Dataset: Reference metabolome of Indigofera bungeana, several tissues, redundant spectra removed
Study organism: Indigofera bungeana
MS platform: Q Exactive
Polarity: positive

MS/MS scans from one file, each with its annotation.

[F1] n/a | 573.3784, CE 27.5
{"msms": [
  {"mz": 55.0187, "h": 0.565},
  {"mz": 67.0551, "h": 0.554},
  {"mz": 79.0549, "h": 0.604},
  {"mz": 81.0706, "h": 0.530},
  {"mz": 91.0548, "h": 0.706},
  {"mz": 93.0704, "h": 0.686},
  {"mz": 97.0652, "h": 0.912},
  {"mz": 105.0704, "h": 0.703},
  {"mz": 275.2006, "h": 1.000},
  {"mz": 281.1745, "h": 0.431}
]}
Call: Ion formula C34H53O7+; adduct and structure open. (p = 0.95)

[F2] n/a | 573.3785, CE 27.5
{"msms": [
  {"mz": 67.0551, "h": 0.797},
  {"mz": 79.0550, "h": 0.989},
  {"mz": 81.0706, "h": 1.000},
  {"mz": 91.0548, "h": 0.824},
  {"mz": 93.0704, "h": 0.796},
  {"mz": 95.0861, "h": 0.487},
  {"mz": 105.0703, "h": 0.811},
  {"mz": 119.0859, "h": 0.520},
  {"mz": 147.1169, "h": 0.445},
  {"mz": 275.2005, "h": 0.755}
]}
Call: Assigned ions: 81.0706 C6H9+, 79.0550 C6H7+. Ion formula C34H53O7+; adduct and structure open. (p = 0.95)

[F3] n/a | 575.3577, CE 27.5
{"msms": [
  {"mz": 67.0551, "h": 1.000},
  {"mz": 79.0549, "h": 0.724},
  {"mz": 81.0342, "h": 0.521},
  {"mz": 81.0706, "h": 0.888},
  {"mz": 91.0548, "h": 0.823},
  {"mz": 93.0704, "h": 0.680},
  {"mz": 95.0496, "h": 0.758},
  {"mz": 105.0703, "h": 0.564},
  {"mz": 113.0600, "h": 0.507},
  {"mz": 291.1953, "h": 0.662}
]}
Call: Fragments: 81.0706 C6H9+, 67.0551 C5H7+. Ion formula C33H51O8+; adduct and structure open. (p = 0.93)

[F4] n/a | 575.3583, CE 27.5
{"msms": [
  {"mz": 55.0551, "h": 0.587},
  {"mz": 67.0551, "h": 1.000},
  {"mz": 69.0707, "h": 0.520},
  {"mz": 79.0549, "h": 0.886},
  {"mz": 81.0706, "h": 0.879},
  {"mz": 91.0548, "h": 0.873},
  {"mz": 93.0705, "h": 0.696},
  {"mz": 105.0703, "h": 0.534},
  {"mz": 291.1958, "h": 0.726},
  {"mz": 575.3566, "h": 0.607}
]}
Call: Main product ions: 91.0548 C7H7+, 81.0706 C6H9+, 79.0549 C6H7+, 67.0551 C5H7+. Ion formula C33H51O8+; adduct and structure open. (p = 0.93)

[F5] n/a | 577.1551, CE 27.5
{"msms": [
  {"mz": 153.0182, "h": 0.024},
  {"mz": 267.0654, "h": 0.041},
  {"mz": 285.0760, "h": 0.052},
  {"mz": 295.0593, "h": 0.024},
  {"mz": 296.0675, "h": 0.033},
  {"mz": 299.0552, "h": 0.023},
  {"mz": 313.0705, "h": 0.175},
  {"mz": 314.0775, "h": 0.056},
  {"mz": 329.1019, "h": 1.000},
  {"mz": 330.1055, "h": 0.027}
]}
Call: Fragments: 329.1019 C18H17O6+, 313.0705 C17H13O6+, 285.0760 C16H13O5+, 267.0654 C16H11O4+. Likely formula C27H28O14 ([M+H]+, ion C27H29O14+). (p = 0.95)

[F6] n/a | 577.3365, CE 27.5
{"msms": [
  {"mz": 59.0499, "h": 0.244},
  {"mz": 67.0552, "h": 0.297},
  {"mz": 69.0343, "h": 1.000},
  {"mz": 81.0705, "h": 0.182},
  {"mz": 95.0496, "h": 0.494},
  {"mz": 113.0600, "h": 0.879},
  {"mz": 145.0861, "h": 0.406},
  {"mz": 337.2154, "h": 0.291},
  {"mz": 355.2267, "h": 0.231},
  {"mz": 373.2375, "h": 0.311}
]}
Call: Fragments: 113.0600 C6H9O2+, 95.0496 C6H7O+, 69.0343 C4H5O+. Level 2: Oleandrin | C32H48O9 | [M+H]+ | COC1CC(OC2CCC3(C)C(CCC4C3CCC3(C)C(C5=CC(=O)OC5)C(OC(C)=O)CC43O)C2)OC(C)C1O Isomers are not excluded. (Lipids and lipid-like molecules / Steroids and steroid derivatives)

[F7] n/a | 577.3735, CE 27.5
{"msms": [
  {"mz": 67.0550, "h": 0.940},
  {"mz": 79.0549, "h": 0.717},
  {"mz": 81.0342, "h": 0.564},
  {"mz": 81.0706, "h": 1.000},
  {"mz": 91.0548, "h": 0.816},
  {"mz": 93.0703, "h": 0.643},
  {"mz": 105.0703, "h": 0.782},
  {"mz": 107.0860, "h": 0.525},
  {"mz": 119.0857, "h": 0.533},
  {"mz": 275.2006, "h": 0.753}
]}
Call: Assigned ions: 105.0703 C8H9+, 91.0548 C7H7+, 81.0706 C6H9+, 67.0550 C5H7+. Ion formula C33H53O8+; adduct and structure open. (p = 0.96)

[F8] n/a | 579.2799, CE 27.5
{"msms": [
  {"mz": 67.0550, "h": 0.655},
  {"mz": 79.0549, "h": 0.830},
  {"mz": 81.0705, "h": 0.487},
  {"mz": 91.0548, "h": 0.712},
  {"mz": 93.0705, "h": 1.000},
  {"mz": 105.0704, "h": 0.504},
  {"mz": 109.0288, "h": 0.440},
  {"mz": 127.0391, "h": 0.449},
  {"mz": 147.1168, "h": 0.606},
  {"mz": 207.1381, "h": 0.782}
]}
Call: Fragments: 207.1381 C13H19O2+, 93.0705 C7H9+, 79.0549 C6H7+. Ion formula C30H43O11+; adduct and structure open. (p = 0.97)

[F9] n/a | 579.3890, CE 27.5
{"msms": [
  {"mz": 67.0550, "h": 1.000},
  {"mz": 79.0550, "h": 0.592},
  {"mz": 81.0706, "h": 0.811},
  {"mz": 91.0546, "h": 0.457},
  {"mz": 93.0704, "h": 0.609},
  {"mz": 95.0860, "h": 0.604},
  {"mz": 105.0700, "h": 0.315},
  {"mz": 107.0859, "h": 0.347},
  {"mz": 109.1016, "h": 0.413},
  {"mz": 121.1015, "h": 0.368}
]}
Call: Fragment formulas: 95.0860 C7H11+, 93.0704 C7H9+, 81.0706 C6H9+, 67.0550 C5H7+. Ion formula C33H55O8+; adduct and structure open. (p = 0.97)

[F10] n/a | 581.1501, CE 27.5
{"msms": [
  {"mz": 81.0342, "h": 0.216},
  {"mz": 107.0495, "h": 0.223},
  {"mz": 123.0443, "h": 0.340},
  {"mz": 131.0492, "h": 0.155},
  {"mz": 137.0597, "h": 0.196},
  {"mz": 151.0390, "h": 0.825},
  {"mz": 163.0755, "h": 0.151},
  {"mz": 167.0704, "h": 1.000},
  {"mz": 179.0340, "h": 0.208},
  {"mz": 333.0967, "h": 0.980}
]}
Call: Ion formula C26H29O15+; adduct and structure open. (p = 0.99)

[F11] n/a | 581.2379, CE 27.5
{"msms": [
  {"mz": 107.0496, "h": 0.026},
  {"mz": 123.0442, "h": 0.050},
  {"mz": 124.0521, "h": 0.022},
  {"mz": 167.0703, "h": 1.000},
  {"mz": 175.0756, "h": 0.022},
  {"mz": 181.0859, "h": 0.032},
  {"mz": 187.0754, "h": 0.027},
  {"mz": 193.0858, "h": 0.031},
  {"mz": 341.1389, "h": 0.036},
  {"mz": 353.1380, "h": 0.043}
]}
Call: Peaks explained: 167.0703 C9H11O3+, 123.0442 C7H7O2+. Ion formula C32H37O10+; adduct and structure open. (p = 0.96)

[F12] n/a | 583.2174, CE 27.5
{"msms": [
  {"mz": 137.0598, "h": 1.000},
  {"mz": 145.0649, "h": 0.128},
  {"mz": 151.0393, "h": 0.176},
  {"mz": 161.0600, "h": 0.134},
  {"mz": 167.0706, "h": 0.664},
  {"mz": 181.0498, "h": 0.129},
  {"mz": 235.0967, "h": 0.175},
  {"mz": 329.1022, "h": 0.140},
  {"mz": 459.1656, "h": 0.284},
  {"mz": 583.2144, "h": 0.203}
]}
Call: Ion formula C31H35O11+; adduct and structure open. (p = 1.00)
